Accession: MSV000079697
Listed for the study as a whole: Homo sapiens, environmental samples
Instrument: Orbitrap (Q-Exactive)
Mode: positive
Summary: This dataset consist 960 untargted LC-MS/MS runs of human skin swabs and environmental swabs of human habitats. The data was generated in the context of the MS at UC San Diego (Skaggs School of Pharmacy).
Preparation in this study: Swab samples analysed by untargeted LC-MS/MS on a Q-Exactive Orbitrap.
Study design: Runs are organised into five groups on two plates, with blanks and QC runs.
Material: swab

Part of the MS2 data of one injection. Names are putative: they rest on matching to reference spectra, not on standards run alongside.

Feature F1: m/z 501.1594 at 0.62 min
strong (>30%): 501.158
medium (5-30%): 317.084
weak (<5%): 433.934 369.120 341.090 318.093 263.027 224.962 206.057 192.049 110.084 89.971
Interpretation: Ion C20H30NaO13+, likely [M+Na]+ of C20H30O13; structure open. Class: Organooxygen compounds. Estimated probability 0.92.
Assigned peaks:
  m/z 501.158 C20H30NaO13+ precursor
  m/z 369.120 C17H21O9+ (C3H9NaO4 lost)
  m/z 317.084 C11H18NaO9+ (C9H12O4 lost)
  m/z 206.057 C11H10O4+•

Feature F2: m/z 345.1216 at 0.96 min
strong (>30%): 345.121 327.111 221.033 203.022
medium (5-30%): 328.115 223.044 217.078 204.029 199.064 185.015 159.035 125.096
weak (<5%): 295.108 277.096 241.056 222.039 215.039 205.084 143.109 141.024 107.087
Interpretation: Formula C14H13FN8O2 ([M+H]+), rings plus double bonds: 12. No structure assigned.
Assigned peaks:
  m/z 345.121 C14H14FN8O2+ precursor
  m/z 327.111 C14H12FN8O+ (H2O lost)
  m/z 199.064 C7H8FN4O2+ (C7H6N4 lost)
  m/z 159.035 C9H4FN2+ (C5H10N6O2 lost)

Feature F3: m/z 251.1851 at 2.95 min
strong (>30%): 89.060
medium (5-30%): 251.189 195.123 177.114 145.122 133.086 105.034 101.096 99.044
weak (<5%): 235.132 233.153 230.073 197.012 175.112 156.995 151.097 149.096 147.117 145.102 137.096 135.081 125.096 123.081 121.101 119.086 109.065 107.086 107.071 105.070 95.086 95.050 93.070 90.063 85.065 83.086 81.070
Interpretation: Level 3: C12H26O5 | [M+H]+ | Tetraethyleneglycol monobutyl ether or isomer | CCCCOCCOCCOCCOCCO.
Assigned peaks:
  m/z 195.123 C8H19O5+ (C4H8 lost)
  m/z 151.097 C6H15O4+ (C6H12O lost)
  m/z 145.122 C8H17O2+ (C4H10O3 lost)
  m/z 133.086 C6H13O3+ (C6H14O2 lost)
  m/z 107.071 C4H11O3+ (C8H16O2 lost)
  m/z 101.096 C6H13O+ (C6H14O4 lost)
  m/z 89.060 C4H9O2+ (C8H18O3 lost)
  m/z 83.086 C6H11+ (C6H16O5 lost)

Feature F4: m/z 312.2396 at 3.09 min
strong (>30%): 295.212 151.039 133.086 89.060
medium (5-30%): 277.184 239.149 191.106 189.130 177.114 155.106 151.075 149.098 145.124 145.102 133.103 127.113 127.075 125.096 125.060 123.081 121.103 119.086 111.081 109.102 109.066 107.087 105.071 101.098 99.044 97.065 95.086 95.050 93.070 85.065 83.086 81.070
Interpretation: Ion C14H34NO6+, likely [M+NH4]+ of C14H30O6; structure open. Estimated probability 0.92.
Assigned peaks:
  m/z 295.212 C14H31O6+ (NH3 lost)
  m/z 239.149 C10H23O6+ (C4H11N lost)
  m/z 155.106 C9H15O2+ (C5H19NO4 lost)
  m/z 151.075 C9H11O2+ (C5H23NO4 lost)
  m/z 145.102 C11H13+ (C3H21NO6 lost)
  m/z 133.086 C6H13O3+ (C8H21NO3 lost)
  m/z 127.075 C7H11O2+ (C7H23NO4 lost)
  m/z 125.060 C7H9O2+ (C7H25NO4 lost)
  m/z 119.086 C9H11+ (C5H23NO6 lost)
  m/z 111.081 C7H11O+
  m/z 109.102 C8H13+
  m/z 99.044 C5H7O2+
  m/z 97.065 C6H9O+
  m/z 95.086 C7H11+
  m/z 95.050 C6H7O+
  m/z 93.070 C7H9+
  m/z 89.060 C4H9O2+
  m/z 85.065 C5H9O+
  m/z 83.086 C6H11+
  m/z 81.070 C6H9+
Possible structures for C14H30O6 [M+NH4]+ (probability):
  2-[2-[2-[2-(2-butoxyethoxy)ethoxy]ethoxy]ethoxy]ethanol, CCCCOCCOCCOCCOCCOCCO, p=0.37
  not listed, p=0.63

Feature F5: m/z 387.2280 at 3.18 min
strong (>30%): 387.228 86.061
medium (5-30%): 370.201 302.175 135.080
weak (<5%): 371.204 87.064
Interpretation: Best ion formula, uncertain: C22H31N2O4+. Estimated probability 0.86.
Assigned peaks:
  m/z 387.228 C22H31N2O4+ precursor
  m/z 370.201 C22H28NO4+ (NH3 lost)
  m/z 302.175 C18H24NO3+ (C4H7NO lost)
  m/z 86.061 C4H8NO+
